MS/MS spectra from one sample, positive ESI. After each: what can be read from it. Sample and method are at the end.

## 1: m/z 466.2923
44.0513, 1000 | 55.0531, 216 | 57.0742, 408 | 69.0679, 128 |
153.1629, 300 = C11H21+ | 251.2328, 435 | 295.2456, 92 | 298.1859, 98 |
309.8642, 88 | 325.2733, 920 = C20H37O3+ (C2H8NO4P lost) | 325.6925, 116 | 326.2916, 226 |
385.3470, 106 | 391.3362, 152
Result: Lipid: LPE 17:1 (C22H44NO7P, [M+H]+). tR 86 s.

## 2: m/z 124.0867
41.0256, 104 | 42.0340, 1000 = C2H4N+ (C4H6N2 lost) | 42.0696, 198 | 71.0345, 76 |
80.0488, 125 = C5H6N+ (CH4N2 lost) | 105.1388, 83 | 112.9719, 75
Result: Composition C6H10N3+; not identified further. tR 110 s.

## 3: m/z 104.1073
42.0355, 227 | 42.0618, 54 | 43.0202, 99 | 44.0516, 380 |
45.0353, 302 | 45.0538, 232 | 58.0652, 1000 = C3H8N+ dimethyliminium | 60.0808, 305 = C3H10N+ protonated trimethylamine |
65.0267, 52 | 79.0674, 62 | 79.9229, 58 | 93.9169, 60
Result: C5H14NO, seen as [M]+. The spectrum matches Choline, C[N+](C)(C)CCO (MSI level 2). Compound class: Organic nitrogen compounds / Organonitrogen compounds. tR 141 s.

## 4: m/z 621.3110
57.0691, 168 = C4H9+ | 147.1135, 61 | 215.1415, 109 | 223.0507, 320 |
271.2061, 170 = C19H27O+ | 279.1139, 334 = C15H20O3P+ | 335.1787, 247 = C26H23+ | 377.0848, 67 |
397.0599, 76 = C17H19O7P2+ | 433.1596, 126 | 453.1210, 318 | 509.1861, 1000 = C25H35O7P2+ (C8H16 lost) |
565.2501, 315 | 621.3114, 977 = precursor
Result: Ion C33H51O7P2+, likely [M+H]+ of C33H50O7P2; structure open. Likely class: Benzene and substituted derivatives. tR 217 s.
Chance of each structure for C33H50O7P2 [M+H]+: 0.30 CC(C)(C)c1ccc(OP2OCC3(CO2)COP(=O)(Oc2ccc(C(C)(C)C)cc2C(C)(C)C)OC3)c(C(C)(C)C)c1 | 0.04 CC(C)(C)c1ccc(OP2(=O)OCC3(CO2)COP(=O)(c2ccc(C(C)(C)C)cc2C(C)(C)C)OC3)c(C(C)(C)C)c1 (in silico) | 0.66 not listed

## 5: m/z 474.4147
43.0550, 181 = C3H7+ | 57.0330, 336 = C3H5O+ | 57.0699, 253 = C4H9+ | 71.0871, 339 |
81.0665, 92 | 83.0866, 111 | 85.0998, 138 | 89.0586, 130 |
95.0868, 368 | 109.1007, 117 = C8H13+ | 183.1652, 181 | 201.1870, 295 |
257.2106, 1000 = C15H29O3+ | 439.3786, 261 = C27H51O4+ (H2O + NH3 lost)
Result: [M+NH4]+ of DG 12:0_12:0, C27H52O5 (rule-based lipid annotation). tR 261 s.

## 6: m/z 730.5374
60.0822, 45 | 86.0951, 103 | 184.0734, 1000 = C5H15NO4P+ | 184.1565, 38 |
730.5292, 271
Result: Level 3: PC 32:2 | C40H76NO8P | [M+H]+. tR 268 s.

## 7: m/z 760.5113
57.0705, 82 = C4H9+ | 83.0833, 72 | 151.1433, 53 | 184.0710, 109 |
184.1036, 53 | 185.0751, 88 | 186.0817, 111 | 319.2990, 58 = C22H39O+ |
337.2710, 48 | 350.2629, 99 | 575.5026, 1000 = C37H67O4+ (C3H8NO6P lost) | 575.6168, 174 |
575.7263, 46 | 576.4075, 48
Result: [M+H]+ of PS 34:2, C40H74NO10P (rule-based lipid annotation). tR 276 s.

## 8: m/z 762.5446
83.0922, 74 | 88.8694, 77 | 127.0034, 45 = C5H3O4+ | 135.1246, 41 |
184.0737, 1000 = C5H15NO4P+ | 185.0740, 610 | 185.1212, 100 | 186.0750, 304 |
187.0686, 50 | 275.9705, 45 | 313.2610, 46 | 577.5197, 877 = C37H69O4+ (C7H8NO3P lost) |
577.6605, 90 | 578.5084, 178
Result: Lipid: PC O-36:7 (C44H76NO7P, [M+H]+). tR 308 s.

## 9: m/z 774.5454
44.0508, 61 | 55.0537, 124 = C4H7+ | 67.0547, 139 = C5H7+ | 83.0852, 75 = C6H11+ |
93.0673, 98 | 95.0831, 131 | 107.0883, 110 | 157.1007, 72 = C12H13+ |
173.1357, 57 | 184.0751, 210 = C12H10NO+ | 385.2753, 1000 = C28H35N+• | 386.2717, 101 |
390.2740, 385 | 633.5154, 173
Result: Composition C45H77NO7P+; not identified further. Likely class: Glycerophospholipids. tR 324 s.

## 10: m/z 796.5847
161.1372, 58 | 184.0733, 1000 = C5H15NO4P+ | 184.1434, 97 | 185.0758, 91 |
186.0808, 56 | 191.8045, 54 | 262.8842, 30 | 338.3031, 44 |
361.2812, 104 | 388.9922, 30 | 437.2647, 39 | 655.5314, 31 |
753.4842, 72 | 796.5873, 385 = precursor
Result: The ion is best explained as C45H83NO8P+. tR 325 s.

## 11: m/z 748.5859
75.0695, 46 | 98.9847, 63 = H4O4P+ | 183.9407, 73 | 184.0748, 1000 = C12H10NO+ |
184.1240, 92 | 184.1885, 48 | 187.0705, 106 | 216.8701, 41 |
341.8228, 41 | 373.8262, 64 | 458.3784, 50 | 505.3473, 51 |
669.3511, 41 | 748.5826, 403 = precursor
Result: Lipid: PC 33:0 (C41H82NO8P, [M+H]+). tR 355 s.

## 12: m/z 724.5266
81.0716, 47 | 93.0675, 80 | 97.0972, 57 | 107.0906, 71 |
120.9642, 48 | 164.0089, 471 = C2H8NNaO4P+ | 441.2335, 91 | 484.2940, 67 |
561.5176, 150 | 583.5094, 127 | 601.5215, 43 | 681.4838, 623 = C37H71NaO7P+ (C2H5N lost) |
682.4750, 71 | 724.5225, 1000 = precursor
Result: Ion C39H76NNaO7P+, likely [M+Na]+ of C39H76NO7P; structure open. Likely class: Glycerophospholipids. tR 370 s.

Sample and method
Sample: method: Q-TOF LC-MS/MS positive mode; run type: pooled QC
Project: Metabolomics Workbench ST000331 - GNPS - Effects of Zinc on GI tract metabolites (Part 2: Prostate)
